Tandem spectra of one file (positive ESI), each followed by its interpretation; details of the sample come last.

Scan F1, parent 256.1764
[239.1498,10000] C10H23O6+
[240.1536,1584]
[133.0863,1189] C6H13O3+
[89.0595,759] C4H9O2+
[177.1147,535]
Call: pentaethylene glycol, OCCOCCOCCOCCOCCO; C10H22O6, [M+NH4]+. No standard was run. Class: Organooxygen compounds. tR 1.8 min.
Candidates for C10H22O6 [M+NH4]+, with the chance of each: pentaethylene glycol, OCCOCCOCCOCCOCCO: 91%; something else: 9%

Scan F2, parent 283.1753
[283.1755,10000] precursor
[133.0857,5874] C6H13O3+
[89.0595,3315] C4H9O2+
[177.1133,2162] C8H17O4+
[195.1230,705] C8H19O5+
[239.1512,470] C10H23O6+
[178.1141,380]
[134.0875,317]
[90.0619,309]
Call: [M+H]+, C12H26O7, OCCOCCOCCOCCOCCOCCO, Hexaethylene glycol [level 2]. Compound class: Organic oxygen compounds / Organooxygen compounds. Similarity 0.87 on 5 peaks. tR 2.1 min.

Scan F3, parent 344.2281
[327.2019,10000] C14H31O8+
[133.0864,1532] C6H13O3+
[328.2061,1410]
[344.2281,1025] precursor
[177.1124,884] C8H17O4+
[89.0592,482] C4H9O2+
Call: heptaethylene glycol, OCCOCCOCCOCCOCCOCCOCCO; C14H30O8, [M+NH4]+. No standard was run. Class: Organooxygen compounds. tR 2.3 min.
Candidates for C14H30O8 [M+NH4]+, with the chance of each: heptaethylene glycol, OCCOCCOCCOCCOCCOCCOCCO: 97%; something else: 3%

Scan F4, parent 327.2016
[327.2017,10000] precursor
[133.0854,5293] C6H13O3+
[89.0590,3667] C4H9O2+
[177.1104,1764] C8H17O4+
[239.1493,1326] C10H23O6+
[221.1410,810] C10H21O5+
[90.0632,432]
[177.1388,412]
[240.1604,398]
[195.1237,366] C8H19O5+
[325.2712,325]
[178.1166,323]
[283.1654,309]
[284.1763,296]
[177.0518,267]
[315.9747,258]
[217.1864,236]
[222.1392,236]
[185.0428,207]
[325.2958,205]
[89.0925,200]
[101.0921,200]
[151.0936,195]
[147.1391,190]
[217.0365,188]
[239.1881,188]
[309.2177,188]
[107.0706,176]
[281.0661,169]
Call: heptaethylene glycol, OCCOCCOCCOCCOCCOCCOCCO; C14H30O8, [M+H]+. No standard was run. Class: Organooxygen compounds. tR 2.3 min.
Candidates for C14H30O8 [M+H]+, with the chance of each: heptaethylene glycol, OCCOCCOCCOCCOCCOCCOCCO: 91%; something else: 9%

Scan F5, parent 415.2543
[415.2535,10000] precursor
[133.0857,5166] C6H13O3+
[177.1120,3196] C8H17O4+
[89.0590,1808] C4H9O2+
[221.1369,785] C10H21O5+
[371.2292,740] C16H35O9+
[327.2010,673] C14H31O8+
[283.1758,490] C12H27O7+
[134.0893,358]
[265.1662,356] C12H25O6+
[309.1884,264] C14H29O7+
[239.1474,253] C10H23O6+
[131.0705,233] C6H11O3+
[178.1165,229]
[328.2083,214]
[195.1246,191] C8H19O5+
[315.1371,171]
[90.0660,157]
Call: Level 2: Nonaethylene glycol | C18H38O10 | [M+H]+ | OCCOCCOCCOCCOCCOCCOCCOCCOCCO. Belongs to Organic oxygen compounds / Organooxygen compounds. tR 2.6 min.

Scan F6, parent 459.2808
[459.2813,10000] precursor
[133.0860,4932] C6H13O3+
[177.1121,4697] C8H17O4+
[89.0599,1340] C4H9O2+
[221.1376,1205] C10H21O5+
[327.1991,794] C14H31O8+
[371.2273,656] C16H35O9+
[415.2507,618] C18H39O10+
[283.1755,587] C12H27O7+
[178.1166,559]
[265.1693,557]
[175.0965,502] C8H15O4+
[89.0806,352]
[134.0888,346]
[131.0736,326]
[441.2745,259] C20H41O10+
[267.1635,241]
[102.0545,227]
[223.1351,221]
[179.1270,217]
[239.1717,211]
[223.1555,209] C10H23O5+
[249.1074,199]
[87.0442,192] C4H7O2+
[177.0143,192]
[446.8619,192]
[328.1337,190]
[175.1420,186]
[309.1972,184]
[219.1372,182]
[107.0709,178] C4H11O3+
[239.1507,172] C10H23O6+
[384.0818,172]
[437.1958,164]
[356.1354,160]
[372.2674,160]
Call: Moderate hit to decaethylene glycol, OCCOCCOCCOCCOCCOCCOCCOCCOCCOCCO; C20H42O11 as [M+H]+. The formula is firmer than the structure. Class: Organic oxygen compounds / Organooxygen compounds. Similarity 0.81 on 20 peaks. tR 2.7 min.

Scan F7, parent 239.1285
[163.0755,10000] C10H11O2+
[105.0331,2472] C7H5O+
[164.0816,1611]
[203.1134,626]
[239.1249,573]
[228.1104,537]
[117.0880,443]
[99.0908,422]
[199.0595,396]
[217.0808,323]
Call: C13H19O4+; most likely C13H18O4 as [M+H]+. No structure assigned. Class: Benzene and substituted derivatives. tR 4.0 min.
Candidates for C13H18O4 [M+H]+, with the chance of each: 1-(2-hydroxypropoxy)propan-2-yl benzoate, CC(O)COCC(C)OC(=O)c1ccccc1: 30%; 3-(3-hydroxypropoxy)propyl benzoate, O=C(OCCCOCCCO)c1ccccc1: 12%; 2-(2-hydroxypropoxy)propyl benzoate, CC(O)COC(C)COC(=O)c1ccccc1: 6%; 1-(1-hydroxypropan-2-yloxy)propan-2-yl benzoate, CC(CO)OCC(C)OC(=O)c1ccccc1: 6%; 2-(1-hydroxypropan-2-yloxy)propyl benzoate, CC(CO)OC(C)COC(=O)c1ccccc1: 3%; something else: 43%

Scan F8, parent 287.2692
[287.2692,10000] precursor
[226.2172,6050] C14H28NO+
[270.2440,929] C16H32NO2+
[227.2187,681]
Call: C16H35N2O2+; most likely C16H34N2O2 as [M+H]+. No structure assigned. tR 4.5 min.
Candidates for C16H34N2O2 [M+H]+, with the chance of each: N-[2-(2-hydroxyethylamino)ethyl]dodecanamide, CCCCCCCCCCCC(=O)NCCNCCO: 47%; N-(2-aminoethyl)-N-(2-hydroxyethyl)dodecanamide, CCCCCCCCCCCC(=O)N(CCN)CCO: 5%; something else: 48%

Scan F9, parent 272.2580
[272.2602,10000] precursor
[254.2472,7549] C16H32NO+
[255.2497,2045]
[166.0654,1536]
[259.9218,1083]
[252.9626,1017]
[254.9669,895]
[255.1688,674]
[96.0877,663]
[246.9785,641]
[231.0132,619]
[188.0320,575]
[161.0920,464]
[218.9926,420]
[91.0523,287]
Call: The ion is C16H34NO2+. tR 4.8 min.

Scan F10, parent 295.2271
[277.2149,10000] C18H29O2+
[295.2268,6631] precursor
[189.1135,6245]
[109.0984,2437]
[137.1003,1652]
[173.1164,1586] C9H17O3+
[161.1389,1494]
[249.2241,1371] C17H29O+
[135.1182,1238] C10H15+
[278.2186,1230]
[153.0900,1065] C9H13O2+
[107.0837,991]
[151.1165,991]
[125.0990,925]
[145.1014,908] C11H13+
[293.1938,908]
[277.1161,834]
[131.0785,826]
[179.1435,776] C12H19O+
[175.1451,760]
[174.1314,693]
[146.1128,677]
[86.9187,669]
[210.1487,660]
[123.0949,636]
[231.2073,636]
[195.0292,619]
[99.0816,611] C6H11O+
[165.1272,611] C11H17O+
[97.1046,594]
[227.0598,586]
[91.0519,570]
[231.1726,570] C16H23O+
[133.1075,553]
[158.9614,529]
[105.0706,512] C8H9+
Call: The ion is C18H31O3+. tR 5.2 min.

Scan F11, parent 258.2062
[76.0393,10000] C2H6NO2+
[258.2069,9424] precursor
[183.1739,8843] C12H23O+
[109.1013,1401] C8H13+
[184.1776,1050]
[95.0857,1041] C7H11+
[165.1637,555]
[240.1953,458]
[123.1159,354] C9H15+
Call: C14H27NO3, [M+H]+: N-Lauroylglycine or an isomer (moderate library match). CCCCCCCCCCCC(=O)NCC(=O)O The spectrum does not place double bonds or branches. Compound class: Carboxylic acids and derivatives. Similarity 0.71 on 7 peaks. tR 5.4 min.

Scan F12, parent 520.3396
[520.3374,10000] precursor
[184.0745,7681]
[507.4987,4326]
[498.4876,2852]
[104.1079,2759] C5H14NO+
[246.9134,816]
[498.9996,811]
[451.4862,789]
[395.4874,779]
[236.9634,684]
[470.2379,616]
[516.5097,600]
[101.0601,563] C5H9O2+
[397.9847,547]
[500.9998,547]
[397.9017,542]
[458.7603,542]
[111.0031,511]
[313.3134,511] C20H41O2+
[518.3256,479]
[340.2214,463] C15H35NO5P+
[369.1852,463]
[513.7730,463]
[507.9939,453]
[509.9883,442]
[238.9507,432]
[508.1501,421]
[320.9129,416]
[336.1192,416] C13H23NO7P+
[443.8572,416]
[509.5025,400]
[453.9532,395]
[342.9265,389]
[376.9835,389]
[424.8609,389]
[321.9266,384]
Call: Lipid: LPC 18:2 (C26H50NO7P, [M+H]+). The chain is known only by its carbons and double bonds. tR 5.7 min.

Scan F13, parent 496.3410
[496.3388,10000] precursor
[184.0713,6182]
[104.1084,2418] C5H14NO+
[313.2716,1353] C19H37O3+
[288.6820,1073]
[107.0793,929]
[95.0863,873] C7H11+
[266.1978,848]
[401.1005,825]
[329.9770,776]
[331.3793,776]
[436.7713,776]
[478.3372,745]
[350.1703,721]
[211.0568,704]
[281.1873,704] C13H30O4P+
[307.2079,696]
[231.0003,688]
[477.1579,688]
[186.0825,673]
[430.8457,673]
[448.4276,640]
[365.1346,632]
[135.0793,616] C9H11O+
[317.1844,601]
[373.1050,601]
[297.2373,584]
[255.1582,576] C14H23O4+
[479.3110,569] C24H48O7P+
[286.8586,552]
[366.1511,529]
[450.4998,520]
[337.2730,512] C21H37O3+
[487.8389,512]
[440.2230,488]
[277.1728,416]
Call: Level 3: LPC 16:0 | C24H50NO7P | [M+H]+. tR 5.9 min.

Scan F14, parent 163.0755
[163.0741,10000] precursor
[105.0330,2915] C7H5O+
[125.9888,461]
[91.0555,271] C7H7+
[143.9930,265]
[84.9653,244]
Call: The ion is C10H11O2+. May be an in-source fragment. tR 6.1 min.

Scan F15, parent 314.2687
[76.0394,10000] C2H6NO2+
[314.2690,7207] precursor
[239.2370,4016] C16H31O+
[123.1170,617] C9H15+
[95.0842,580] C7H11+
[97.0986,387]
[296.2635,358]
[240.2366,348]
[151.1482,322] C11H19+
[109.1014,307] C8H13+
[149.0600,307]
Call: N-palmitoylglycine, C18H35NO3, [M+H]+, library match (level 2). SMILES CCCCCCCCCCCCCCCC(=O)NCC(=O)O The spectrum does not place double bonds or branches. (Organic acids and derivatives / Carboxylic acids and derivatives). tR 6.8 min.

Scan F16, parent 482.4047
[283.1751,10000] C12H27O7+
[482.4048,2500] precursor
[133.0850,1064]
[284.1772,839]
[177.1119,803]
[465.3776,775] C25H53O7+
[466.3769,320]
Call: C25H56NO7+; most likely C25H52O7 as [M+NH4]+. No structure assigned. Class: Organooxygen compounds. tR 6.9 min.
Candidates for C25H52O7 [M+NH4]+, with the chance of each: CCCCCCCCCCCCCOCCOCCOCCOCCOCCOCCO: 30%; CCCCCCCCCCCC(C)OCCOCCOCCOCCOCCOCCO (in silico): 6%; CCCCCCC(CCCCC)COCCOCCOCCOCCOCCOCCO: 3%; something else: 61%

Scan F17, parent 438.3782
[239.1481,10000] C10H23O6+
[95.0859,1066] C7H11+
[361.3399,1050]
[421.3582,1042]
[237.2019,1027]
[240.1534,911]
[133.0859,873]
[371.2162,873]
[177.1106,842]
[420.2356,795]
[125.1102,787]
[267.2097,742]
[268.1016,726]
[422.3367,703]
[423.3618,618]
[438.3757,594] precursor
[311.2573,587]
[343.2412,494]
[227.2359,394]
[207.0107,378]
[252.1714,324]
[398.2129,309]
Call: The ion is C23H52NO6+. This ion alone may not settle the call. tR 6.9 min.

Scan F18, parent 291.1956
[161.0598,10000] C10H9O2+
[179.0713,9346] C10H11O3+
[180.0789,1292]
[162.0654,1159]
[133.0643,1101] C9H9O+
[228.7433,861]
[269.9117,712]
[272.1096,530]
Call: Octinoxate, CCCCC(CC)COC(=O)C=Cc1ccc(OC)cc1; C18H26O3, [M+H]+. No standard was run. Class: Cinnamic acids and derivatives. tR 7.2 min.
Candidates for C18H26O3 [M+H]+, with the chance of each: Octinoxate, CCCCC(CC)COC(=O)C=Cc1ccc(OC)cc1: 99%; something else: 1%

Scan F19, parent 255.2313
[237.2212,10000] C16H29O+
[219.2115,6851] C16H27+
[255.2323,4399] precursor
[199.1708,3140] C12H23O2+
[163.1514,3015]
[135.1169,2690] C10H15+
[97.1005,2549] C7H13+
[111.1151,2505] C8H15+
[107.0871,2443] C8H11+
[181.1601,2161] C12H21O+
[125.0977,2098] C8H13O+
[171.1373,1914] C10H19O2+
[157.1204,1879]
[185.1581,1869]
[111.0794,1622] C7H11O+
[149.1302,1570]
[220.2134,1570]
[238.2206,1517]
[85.1011,1499] C6H13+
[121.1025,1288] C9H13+
[139.1136,1288] C9H15O+
[179.1852,1164]
[115.0754,1067] C6H11O2+
[101.0969,1023] C6H13O+
[174.0766,1023]
[97.0633,961] C6H9O+
[93.0695,900] C7H9+
[177.1725,864]
[95.0851,855] C7H11+
[129.0889,847]
[183.1577,847]
[112.0888,820]
[126.0989,820]
[110.1019,750]
[195.1738,732] C13H23O+
[245.1323,732]
Call: The ion is C16H31O2+. tR 7.2 min.
Candidates for C16H30O2 [M+H]+, with the chance of each: 5-hexadecanolide, CCCCCCCCCCCC1CCCC(=O)O1: 14%; something else: 86%

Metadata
Sample origin: Homo sapiens
Acquired on: maXis
Preparation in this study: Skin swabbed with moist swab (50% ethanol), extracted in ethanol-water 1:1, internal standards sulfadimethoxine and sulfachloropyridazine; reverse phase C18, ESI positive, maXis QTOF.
This injection: method: C18 reverse phase, ESI positive, maXis; extract: ethanol-water 1:1; clinical group: healthy; material: facial skin swab
Dataset: Shiseido skin samples
